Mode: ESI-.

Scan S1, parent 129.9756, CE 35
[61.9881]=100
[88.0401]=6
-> No confident match or formula. RT 380 s.

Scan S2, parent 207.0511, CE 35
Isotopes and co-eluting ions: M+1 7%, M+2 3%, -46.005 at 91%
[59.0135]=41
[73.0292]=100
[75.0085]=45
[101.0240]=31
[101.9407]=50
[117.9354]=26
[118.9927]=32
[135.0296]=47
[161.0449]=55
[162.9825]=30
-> Ion formula C7H11O7-; adduct and structure open. RT 380 s.
Assigned peaks: 59.0135: C2H3O2- | 73.0292: C3H5O2- | 75.0085: C2H3O3- | 101.0240: C4H5O3- | 135.0296: C4H7O5- | 161.0449: C6H9O5-

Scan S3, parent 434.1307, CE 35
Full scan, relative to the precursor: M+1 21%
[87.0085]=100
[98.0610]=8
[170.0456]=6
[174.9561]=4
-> Ion formula probably C17H24NO12-. RT 381 s.
Assigned peaks: 87.0085: C3H3O3- | 98.0610: C5H8NO- | 170.0456: C7H8NO4-
Candidates for C17H25NO12 [M-H]-, with the chance of each: CC(=O)NC1C(O)CC(O)(C(=O)O)OC1C(OC(C)=O)C(COC(C)=O)OC(C)=O (0.33) | none of these (0.67)

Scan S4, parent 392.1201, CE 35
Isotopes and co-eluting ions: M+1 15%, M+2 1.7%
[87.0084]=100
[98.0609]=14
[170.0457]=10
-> Ion C15H22NO11-, likely [M-H]- of C15H23NO11; structure open. Likely class: Organooxygen compounds. RT 384 s.
Assigned peaks: 87.0084: C3H3O3- | 98.0609: C5H8NO- | 170.0457: C7H8NO4-
Candidates for C15H23NO11 [M-H]-, with the chance of each: CC(=O)NC1C(O)CC(O)(C(=O)O)OC1C(O)C(COC(C)=O)OC(C)=O (0.18) | CC(=O)NC1C(O)CC(O)(C(=O)O)OC1C(OC(C)=O)C(O)COC(C)=O (0.12) | CC(=O)NC(C(O)CC(=O)C(=O)O)C(O)C(OC(C)=O)C(O)COC(C)=O (0.03) | none of these (0.67)

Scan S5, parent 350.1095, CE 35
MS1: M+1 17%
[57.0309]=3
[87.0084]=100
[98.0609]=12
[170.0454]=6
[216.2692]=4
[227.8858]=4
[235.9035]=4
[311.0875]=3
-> Ion C13H20NO10-, likely [M-H]- of C13H21NO10; structure open. Likely class: Organooxygen compounds. RT 384 s.
Assigned peaks: 87.0084: C3H3O3- | 98.0609: C5H8NO- | 170.0454: C7H8NO4-
Candidates for C13H21NO10 [M-H]-, with the chance of each: N-Acetyl-9-O-acetylneuraminic acid, CC(=O)NC1C(O)CC(O)(C(=O)O)OC1C(O)C(O)COC(C)=O (0.49) | 7-O-Acetyl-N-acetylneuraminic acid, CC(=O)NC1C(O)CC(O)(C(=O)O)OC1C(OC(C)=O)C(O)CO (0.11) | CC(=O)NC1C(OC(C)=O)CC(O)(C(=O)O)OC1C(O)C(O)CO (0.06) | CC(=O)NC1C(O)CC(O)(C(=O)O)OC1C(O)C(CO)OC(C)=O (0.04) | none of these (0.30)

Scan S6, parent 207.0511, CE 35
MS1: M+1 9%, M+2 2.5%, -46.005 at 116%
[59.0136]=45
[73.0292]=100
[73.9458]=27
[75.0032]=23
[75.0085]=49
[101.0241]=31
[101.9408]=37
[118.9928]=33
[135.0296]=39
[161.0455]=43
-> Ion formula C7H11O7-; adduct and structure open. RT 386 s.
Assigned peaks: 59.0136: C2H3O2- | 73.0292: C3H5O2- | 75.0085: C2H3O3- | 101.0241: C4H5O3- | 135.0296: C4H7O5- | 161.0455: C6H9O5-

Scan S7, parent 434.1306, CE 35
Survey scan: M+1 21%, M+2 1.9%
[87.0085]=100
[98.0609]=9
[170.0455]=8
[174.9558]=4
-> Ion formula probably C17H24NO12-. RT 386 s.
Assigned peaks: 87.0085: C3H3O3- | 98.0609: C5H8NO- | 170.0455: C7H8NO4-
Candidates for C17H25NO12 [M-H]-, with the chance of each: CC(=O)NC1C(O)CC(O)(C(=O)O)OC1C(OC(C)=O)C(COC(C)=O)OC(C)=O (0.33) | none of these (0.67)

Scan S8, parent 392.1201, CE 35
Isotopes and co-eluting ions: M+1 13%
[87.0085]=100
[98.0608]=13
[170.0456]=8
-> Ion C15H22NO11-, likely [M-H]- of C15H23NO11; structure open. RT 389 s.
Assigned peaks: 87.0085: C3H3O3- | 98.0608: C5H8NO- | 170.0456: C7H8NO4-
Candidates for C15H23NO11 [M-H]-, with the chance of each: CC(=O)NC1C(O)CC(O)(C(=O)O)OC1C(O)C(COC(C)=O)OC(C)=O (0.18) | CC(=O)NC1C(O)CC(O)(C(=O)O)OC1C(OC(C)=O)C(O)COC(C)=O (0.12) | CC(=O)NC(C(O)CC(=O)C(=O)O)C(O)C(OC(C)=O)C(O)COC(C)=O (0.03) | none of these (0.67)

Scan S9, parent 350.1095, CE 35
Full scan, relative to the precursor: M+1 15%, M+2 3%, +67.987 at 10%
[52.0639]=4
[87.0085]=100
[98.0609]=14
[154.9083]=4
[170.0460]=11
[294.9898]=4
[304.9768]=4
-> Ion C13H20NO10-, likely [M-H]- of C13H21NO10; structure open. RT 389 s.
Assigned peaks: 87.0085: C3H3O3- | 98.0609: C5H8NO- | 170.0460: C7H8NO4-
Candidates for C13H21NO10 [M-H]-, with the chance of each: N-Acetyl-9-O-acetylneuraminic acid, CC(=O)NC1C(O)CC(O)(C(=O)O)OC1C(O)C(O)COC(C)=O (0.47) | 7-O-Acetyl-N-acetylneuraminic acid, CC(=O)NC1C(O)CC(O)(C(=O)O)OC1C(OC(C)=O)C(O)CO (0.10) | CC(=O)NC(C(O)CC(=O)C(=O)O)C(O)C(O)C(O)COC(C)=O (0.05) | CC(=O)NC1C(O)CC(O)(C(=O)O)OC1C(O)C(CO)OC(C)=O (0.04) | CC(=O)NC1C(OC(C)=O)CC(O)(C(=O)O)OC1C(O)C(O)CO (0.03) | none of these (0.31)

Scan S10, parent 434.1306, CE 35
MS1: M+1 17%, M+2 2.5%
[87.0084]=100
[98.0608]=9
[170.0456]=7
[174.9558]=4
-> Ion formula probably C17H24NO12-. RT 391 s.
Assigned peaks: 87.0084: C3H3O3- | 98.0608: C5H8NO- | 170.0456: C7H8NO4-
Candidates for C17H25NO12 [M-H]-, with the chance of each: CC(=O)NC1C(O)CC(O)(C(=O)O)OC1C(OC(C)=O)C(COC(C)=O)OC(C)=O (0.33) | none of these (0.67)

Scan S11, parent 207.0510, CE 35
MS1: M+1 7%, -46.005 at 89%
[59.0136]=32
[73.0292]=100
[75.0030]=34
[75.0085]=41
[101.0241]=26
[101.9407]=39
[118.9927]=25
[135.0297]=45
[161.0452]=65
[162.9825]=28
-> Ion formula C7H11O7-; adduct and structure open. RT 391 s.
Assigned peaks: 59.0136: C2H3O2- | 73.0292: C3H5O2- | 75.0085: C2H3O3- | 101.0241: C4H5O3- | 135.0297: C4H7O5- | 161.0452: C6H9O5-

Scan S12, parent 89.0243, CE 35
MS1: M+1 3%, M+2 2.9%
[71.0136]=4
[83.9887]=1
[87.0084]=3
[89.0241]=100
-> Ion C3H5O3-, likely [M-H]- of C3H6O3; structure open. RT 392 s.
Assigned peaks: 71.0136: C3H3O2- | 89.0241: precursor
Candidates for C3H6O3 [M-H]-, with the chance of each: Lactic acid, CC(O)C(=O)O (0.30) | Dihydroxyacetone, O=C(CO)CO (0.20) | none of these (0.50)

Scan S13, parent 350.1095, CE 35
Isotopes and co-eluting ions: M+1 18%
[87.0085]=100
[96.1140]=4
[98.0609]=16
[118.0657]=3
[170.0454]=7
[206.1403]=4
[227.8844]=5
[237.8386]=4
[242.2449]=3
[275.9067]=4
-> Ion C13H20NO10-, likely [M-H]- of C13H21NO10; structure open. Likely class: Organooxygen compounds. RT 395 s.
Assigned peaks: 87.0085: C3H3O3- | 98.0609: C5H8NO- | 170.0454: C7H8NO4-
Candidates for C13H21NO10 [M-H]-, with the chance of each: N-Acetyl-9-O-acetylneuraminic acid, CC(=O)NC1C(O)CC(O)(C(=O)O)OC1C(O)C(O)COC(C)=O (0.49) | 7-O-Acetyl-N-acetylneuraminic acid, CC(=O)NC1C(O)CC(O)(C(=O)O)OC1C(OC(C)=O)C(O)CO (0.11) | CC(=O)NC1C(OC(C)=O)CC(O)(C(=O)O)OC1C(O)C(O)CO (0.06) | CC(=O)NC1C(O)CC(O)(C(=O)O)OC1C(O)C(CO)OC(C)=O (0.04) | none of these (0.30)

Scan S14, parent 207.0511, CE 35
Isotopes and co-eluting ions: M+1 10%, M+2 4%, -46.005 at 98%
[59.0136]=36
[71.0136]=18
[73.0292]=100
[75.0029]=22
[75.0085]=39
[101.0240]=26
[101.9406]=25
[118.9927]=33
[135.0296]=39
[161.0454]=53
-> Ion formula C7H11O7-; adduct and structure open. RT 396 s.
Assigned peaks: 59.0136: C2H3O2- | 71.0136: C3H3O2- | 73.0292: C3H5O2- | 75.0085: C2H3O3- | 101.0240: C4H5O3- | 135.0296: C4H7O5- | 161.0454: C6H9O5-

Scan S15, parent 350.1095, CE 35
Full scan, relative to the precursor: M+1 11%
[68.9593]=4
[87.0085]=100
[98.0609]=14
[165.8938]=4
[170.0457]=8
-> Ion C13H20NO10-, likely [M-H]- of C13H21NO10; structure open. RT 400 s.
Assigned peaks: 87.0085: C3H3O3- | 98.0609: C5H8NO- | 170.0457: C7H8NO4-
Candidates for C13H21NO10 [M-H]-, with the chance of each: N-Acetyl-9-O-acetylneuraminic acid, CC(=O)NC1C(O)CC(O)(C(=O)O)OC1C(O)C(O)COC(C)=O (0.47) | 7-O-Acetyl-N-acetylneuraminic acid, CC(=O)NC1C(O)CC(O)(C(=O)O)OC1C(OC(C)=O)C(O)CO (0.10) | CC(=O)NC(C(O)CC(=O)C(=O)O)C(O)C(O)C(O)COC(C)=O (0.05) | CC(=O)NC1C(O)CC(O)(C(=O)O)OC1C(O)C(CO)OC(C)=O (0.04) | CC(=O)NC1C(OC(C)=O)CC(O)(C(=O)O)OC1C(O)C(O)CO (0.03) | none of these (0.31)

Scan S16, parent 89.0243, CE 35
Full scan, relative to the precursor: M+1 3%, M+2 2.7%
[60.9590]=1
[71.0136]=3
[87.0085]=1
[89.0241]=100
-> Ion formula C3H5O3-; adduct and structure open. RT 400 s.
Assigned peaks: 71.0136: C3H3O2- | 89.0241: precursor
Candidates for C3H6O3 [M-H]-, with the chance of each: Dihydroxyacetone, O=C(CO)CO (0.30) | 1,1-dihydroxypropan-2-one, CC(=O)C(O)O (0.05) | Lactic acid, CC(O)C(=O)O (0.03) | none of these (0.62)

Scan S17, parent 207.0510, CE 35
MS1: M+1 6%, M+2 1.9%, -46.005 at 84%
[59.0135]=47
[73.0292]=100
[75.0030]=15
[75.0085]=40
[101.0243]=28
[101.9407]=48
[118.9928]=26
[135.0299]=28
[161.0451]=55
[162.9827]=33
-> Ion formula C7H11O7-; adduct and structure open. RT 402 s.
Assigned peaks: 59.0135: C2H3O2- | 73.0292: C3H5O2- | 75.0085: C2H3O3- | 101.0243: C4H5O3- | 135.0299: C4H7O5- | 161.0451: C6H9O5-

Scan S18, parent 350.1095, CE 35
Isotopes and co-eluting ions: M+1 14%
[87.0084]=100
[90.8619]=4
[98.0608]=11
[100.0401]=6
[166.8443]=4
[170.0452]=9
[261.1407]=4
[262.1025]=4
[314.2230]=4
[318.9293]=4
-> Ion C13H20NO10-, likely [M-H]- of C13H21NO10; structure open. Likely class: Organooxygen compounds. RT 405 s.
Assigned peaks: 87.0084: C3H3O3- | 98.0608: C5H8NO- | 100.0401: C4H6NO2- | 170.0452: C7H8NO4-
Candidates for C13H21NO10 [M-H]-, with the chance of each: N-Acetyl-9-O-acetylneuraminic acid, CC(=O)NC1C(O)CC(O)(C(=O)O)OC1C(O)C(O)COC(C)=O (0.47) | 7-O-Acetyl-N-acetylneuraminic acid, CC(=O)NC1C(O)CC(O)(C(=O)O)OC1C(OC(C)=O)C(O)CO (0.10) | CC(=O)NC(C(O)CC(=O)C(=O)O)C(O)C(O)C(O)COC(C)=O (0.05) | CC(=O)NC1C(O)CC(O)(C(=O)O)OC1C(O)C(CO)OC(C)=O (0.04) | CC(=O)NC1C(OC(C)=O)CC(O)(C(=O)O)OC1C(O)C(O)CO (0.03) | none of these (0.31)

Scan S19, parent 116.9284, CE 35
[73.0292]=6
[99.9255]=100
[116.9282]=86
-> Not annotated. RT 406 s.

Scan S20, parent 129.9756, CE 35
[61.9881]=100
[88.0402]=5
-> Unknown. RT 407 s.

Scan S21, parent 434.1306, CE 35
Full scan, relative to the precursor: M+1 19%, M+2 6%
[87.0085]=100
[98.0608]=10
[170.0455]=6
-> Ion formula probably C17H24NO12-. RT 407 s.
Assigned peaks: 87.0085: C3H3O3- | 98.0608: C5H8NO- | 170.0455: C7H8NO4-

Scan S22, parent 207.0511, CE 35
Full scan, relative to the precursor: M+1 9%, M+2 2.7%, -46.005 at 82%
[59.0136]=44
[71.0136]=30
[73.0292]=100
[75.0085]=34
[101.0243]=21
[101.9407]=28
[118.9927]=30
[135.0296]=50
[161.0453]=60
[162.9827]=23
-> Ion formula C7H11O7-; adduct and structure open. Likely class: Organooxygen compounds. RT 407 s.
Assigned peaks: 59.0136: C2H3O2- | 71.0136: C3H3O2- | 73.0292: C3H5O2- | 75.0085: C2H3O3- | 101.0243: C4H5O3- | 135.0296: C4H7O5- | 161.0453: C6H9O5-

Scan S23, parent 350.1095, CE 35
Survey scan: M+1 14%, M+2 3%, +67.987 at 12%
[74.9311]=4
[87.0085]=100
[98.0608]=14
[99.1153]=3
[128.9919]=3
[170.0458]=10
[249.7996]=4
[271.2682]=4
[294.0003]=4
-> Ion C13H20NO10-, likely [M-H]- of C13H21NO10; structure open. Likely class: Organooxygen compounds. RT 411 s.
Assigned peaks: 87.0085: C3H3O3- | 98.0608: C5H8NO- | 170.0458: C7H8NO4-
Candidates for C13H21NO10 [M-H]-, with the chance of each: N-Acetyl-9-O-acetylneuraminic acid, CC(=O)NC1C(O)CC(O)(C(=O)O)OC1C(O)C(O)COC(C)=O (0.47) | 7-O-Acetyl-N-acetylneuraminic acid, CC(=O)NC1C(O)CC(O)(C(=O)O)OC1C(OC(C)=O)C(O)CO (0.10) | CC(=O)NC(C(O)CC(=O)C(=O)O)C(O)C(O)C(O)COC(C)=O (0.05) | CC(=O)NC1C(O)CC(O)(C(=O)O)OC1C(O)C(CO)OC(C)=O (0.04) | CC(=O)NC1C(OC(C)=O)CC(O)(C(=O)O)OC1C(O)C(O)CO (0.03) | none of these (0.31)

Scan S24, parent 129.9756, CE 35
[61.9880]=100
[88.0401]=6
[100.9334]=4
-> Unknown. RT 412 s.

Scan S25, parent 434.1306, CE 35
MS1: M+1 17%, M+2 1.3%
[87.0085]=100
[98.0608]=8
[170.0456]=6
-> Ion formula probably C17H24NO12-. RT 412 s.
Assigned peaks: 87.0085: C3H3O3- | 98.0608: C5H8NO- | 170.0456: C7H8NO4-
Candidates for C17H25NO12 [M-H]-, with the chance of each: CC(=O)NC1C(O)CC(O)(C(=O)O)OC1C(OC(C)=O)C(COC(C)=O)OC(C)=O (0.33) | none of these (0.67)

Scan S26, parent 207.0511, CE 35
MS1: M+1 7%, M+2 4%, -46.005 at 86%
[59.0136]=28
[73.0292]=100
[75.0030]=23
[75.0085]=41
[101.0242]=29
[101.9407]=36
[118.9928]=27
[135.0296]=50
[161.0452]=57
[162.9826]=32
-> Ion formula C7H11O7-; adduct and structure open. RT 413 s.
Assigned peaks: 59.0136: C2H3O2- | 73.0292: C3H5O2- | 75.0085: C2H3O3- | 101.0242: C4H5O3- | 135.0296: C4H7O5- | 161.0452: C6H9O5-

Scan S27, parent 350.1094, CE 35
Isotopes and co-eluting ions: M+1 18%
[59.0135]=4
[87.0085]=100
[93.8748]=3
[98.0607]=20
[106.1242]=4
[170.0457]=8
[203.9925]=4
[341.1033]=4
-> Ion C13H20NO10-, likely [M-H]- of C13H21NO10; structure open. Likely class: Organooxygen compounds. RT 416 s.
Assigned peaks: 87.0085: C3H3O3- | 98.0607: C5H8NO- | 170.0457: C7H8NO4-
Candidates for C13H21NO10 [M-H]-, with the chance of each: N-Acetyl-9-O-acetylneuraminic acid, CC(=O)NC1C(O)CC(O)(C(=O)O)OC1C(O)C(O)COC(C)=O (0.47) | 7-O-Acetyl-N-acetylneuraminic acid, CC(=O)NC1C(O)CC(O)(C(=O)O)OC1C(OC(C)=O)C(O)CO (0.10) | CC(=O)NC(C(O)CC(=O)C(=O)O)C(O)C(O)C(O)COC(C)=O (0.05) | CC(=O)NC1C(O)CC(O)(C(=O)O)OC1C(O)C(CO)OC(C)=O (0.04) | CC(=O)NC1C(OC(C)=O)CC(O)(C(=O)O)OC1C(O)C(O)CO (0.03) | none of these (0.31)

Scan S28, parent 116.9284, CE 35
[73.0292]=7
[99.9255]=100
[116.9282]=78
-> Not annotated. RT 417 s.

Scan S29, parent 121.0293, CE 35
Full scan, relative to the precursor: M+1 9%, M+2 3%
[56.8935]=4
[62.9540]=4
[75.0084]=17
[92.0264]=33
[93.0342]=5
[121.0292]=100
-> Ion formula C7H5O2-; adduct and structure open. Likely class: Organooxygen compounds. RT 417 s.
Assigned peaks: 92.0264: C6H4O-• | 93.0342: C6H5O- | 121.0292: precursor

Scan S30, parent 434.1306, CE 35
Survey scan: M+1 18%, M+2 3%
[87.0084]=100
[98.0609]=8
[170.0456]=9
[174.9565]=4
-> Ion formula probably C17H24NO12-. RT 417 s.
Assigned peaks: 87.0084: C3H3O3- | 98.0609: C5H8NO- | 170.0456: C7H8NO4-
Candidates for C17H25NO12 [M-H]-, with the chance of each: CC(=O)NC1C(O)CC(O)(C(=O)O)OC1C(OC(C)=O)C(COC(C)=O)OC(C)=O (0.33) | none of these (0.67)

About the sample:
Source: Homo sapiens
Mass spectrometer: Thermo Fusion Tribrid Orbitrap
Clinical group: ulcerative colitis
Treatment: before FMT-AID
Material: colon biopsy
Sample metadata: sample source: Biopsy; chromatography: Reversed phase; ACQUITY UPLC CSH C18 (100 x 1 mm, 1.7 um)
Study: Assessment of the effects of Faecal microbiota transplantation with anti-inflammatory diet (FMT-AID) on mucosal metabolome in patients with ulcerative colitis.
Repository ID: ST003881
